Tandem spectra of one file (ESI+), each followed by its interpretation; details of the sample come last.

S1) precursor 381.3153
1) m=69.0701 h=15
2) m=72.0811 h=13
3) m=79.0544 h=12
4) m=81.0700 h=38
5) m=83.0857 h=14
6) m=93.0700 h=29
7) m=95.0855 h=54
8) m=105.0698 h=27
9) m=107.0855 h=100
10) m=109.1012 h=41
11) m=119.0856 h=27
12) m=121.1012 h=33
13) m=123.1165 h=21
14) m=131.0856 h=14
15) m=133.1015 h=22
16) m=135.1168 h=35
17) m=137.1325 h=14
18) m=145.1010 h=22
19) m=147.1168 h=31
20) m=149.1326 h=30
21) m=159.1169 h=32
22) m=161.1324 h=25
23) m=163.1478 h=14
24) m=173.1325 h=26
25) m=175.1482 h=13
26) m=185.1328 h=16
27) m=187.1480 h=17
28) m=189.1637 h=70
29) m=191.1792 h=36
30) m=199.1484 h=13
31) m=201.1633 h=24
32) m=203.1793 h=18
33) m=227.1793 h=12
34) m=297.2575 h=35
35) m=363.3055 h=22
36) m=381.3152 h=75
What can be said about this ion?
The ion is C27H41O+. Confidence 0.96. Retention time: 6.5 min.
Peak formulas, by exact mass: 69.0701 = C5H9+; 79.0544 = C6H7+; 81.0700 = C6H9+; 83.0857 = C6H11+; 93.0700 = C7H9+; 95.0855 = C7H11+; 105.0698 = C8H9+; 107.0855 = C8H11+; 109.1012 = C8H13+; 119.0856 = C9H11+; 137.1325 = C10H17+; 149.1326 = C11H17+; 163.1478 = C12H19+; 173.1325 = C13H17+; 175.1482 = C13H19+; 185.1328 = C14H17+; 187.1480 = C14H19+; 189.1637 = C14H21+; 191.1792 = C14H23+; 199.1484 = C15H19+; 201.1633 = C15H21+; 203.1793 = C15H23+; 227.1793 = C17H23+; 297.2575 = C22H33+; 363.3055 = C27H39+; 381.3152 = C27H41O+ (precursor)

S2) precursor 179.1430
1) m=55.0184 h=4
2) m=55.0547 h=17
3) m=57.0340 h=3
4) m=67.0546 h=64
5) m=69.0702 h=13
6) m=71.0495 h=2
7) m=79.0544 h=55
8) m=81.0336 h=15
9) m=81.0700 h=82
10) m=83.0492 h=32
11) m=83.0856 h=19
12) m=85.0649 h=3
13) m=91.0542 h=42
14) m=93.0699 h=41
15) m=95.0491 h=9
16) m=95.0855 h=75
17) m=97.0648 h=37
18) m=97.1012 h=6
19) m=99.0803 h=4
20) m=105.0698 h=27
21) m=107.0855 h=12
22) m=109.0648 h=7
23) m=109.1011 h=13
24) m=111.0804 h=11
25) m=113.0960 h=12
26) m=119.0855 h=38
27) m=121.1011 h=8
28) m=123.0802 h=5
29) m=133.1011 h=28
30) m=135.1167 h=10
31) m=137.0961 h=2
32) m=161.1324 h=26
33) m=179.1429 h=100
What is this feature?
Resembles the [M+H-H2O]+ spectrum of FA 18:2 (m/z 263.2369); the precursor differs by -C6H12. That gives C12H19O+. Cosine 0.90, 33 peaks. Retention time: 6.5 min.
Peak formulas, by exact mass: 55.0184 = C3H3O+; 55.0547 = C4H7+; 67.0546 = C5H7+; 69.0702 = C5H9+; 71.0495 = C4H7O+; 79.0544 = C6H7+; 81.0700 = C6H9+; 83.0492 = C5H7O+; 83.0856 = C6H11+; 85.0649 = C5H9O+; 91.0542 = C7H7+; 93.0699 = C7H9+; 95.0491 = C6H7O+; 95.0855 = C7H11+; 97.0648 = C6H9O+; 97.1012 = C7H13+; 99.0803 = C6H11O+; 105.0698 = C8H9+; 107.0855 = C8H11+; 109.0648 = C7H9O+; 109.1011 = C8H13+; 111.0804 = C7H11O+; 119.0855 = C9H11+; 123.0802 = C8H11O+; 137.0961 = C9H13O+; 179.1429 = C12H19O+ (precursor)

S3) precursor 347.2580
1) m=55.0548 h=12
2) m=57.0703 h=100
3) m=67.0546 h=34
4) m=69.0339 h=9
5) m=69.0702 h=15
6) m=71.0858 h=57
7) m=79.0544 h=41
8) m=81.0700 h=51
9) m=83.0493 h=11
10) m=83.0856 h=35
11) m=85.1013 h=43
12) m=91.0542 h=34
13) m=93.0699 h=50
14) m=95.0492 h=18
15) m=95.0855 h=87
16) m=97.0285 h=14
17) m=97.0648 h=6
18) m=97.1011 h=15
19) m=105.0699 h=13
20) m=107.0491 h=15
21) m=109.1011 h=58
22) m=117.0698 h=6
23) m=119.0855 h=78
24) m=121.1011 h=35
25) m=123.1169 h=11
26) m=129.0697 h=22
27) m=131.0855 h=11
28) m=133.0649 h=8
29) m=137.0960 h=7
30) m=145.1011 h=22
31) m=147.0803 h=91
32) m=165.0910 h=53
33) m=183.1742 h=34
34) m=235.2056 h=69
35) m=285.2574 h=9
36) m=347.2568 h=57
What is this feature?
The ion is C22H35O3+. Confidence 0.99. Retention time: 6.5 min.
Peak formulas, by exact mass: 55.0548 = C4H7+; 57.0703 = C4H9+; 67.0546 = C5H7+; 69.0339 = C4H5O+; 69.0702 = C5H9+; 71.0858 = C5H11+; 79.0544 = C6H7+; 81.0700 = C6H9+; 83.0493 = C5H7O+; 83.0856 = C6H11+; 85.1013 = C6H13+; 91.0542 = C7H7+; 93.0699 = C7H9+; 95.0492 = C6H7O+; 95.0855 = C7H11+; 97.0285 = C5H5O2+; 97.0648 = C6H9O+; 97.1011 = C7H13+; 105.0699 = C8H9+; 107.0491 = C7H7O+; 109.1011 = C8H13+; 117.0698 = C9H9+; 119.0855 = C9H11+; 129.0697 = C10H9+; 133.0649 = C9H9O+; 137.0960 = C9H13O+; 147.0803 = C10H11O+; 165.0910 = C10H13O2+; 183.1742 = C12H23O+; 235.2056 = C16H27O+; 285.2574 = C21H33+; 347.2568 = C22H35O3+ (precursor)

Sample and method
Source given for the study: environmental samples
Mass spectrometer: Q Exactive
Preparation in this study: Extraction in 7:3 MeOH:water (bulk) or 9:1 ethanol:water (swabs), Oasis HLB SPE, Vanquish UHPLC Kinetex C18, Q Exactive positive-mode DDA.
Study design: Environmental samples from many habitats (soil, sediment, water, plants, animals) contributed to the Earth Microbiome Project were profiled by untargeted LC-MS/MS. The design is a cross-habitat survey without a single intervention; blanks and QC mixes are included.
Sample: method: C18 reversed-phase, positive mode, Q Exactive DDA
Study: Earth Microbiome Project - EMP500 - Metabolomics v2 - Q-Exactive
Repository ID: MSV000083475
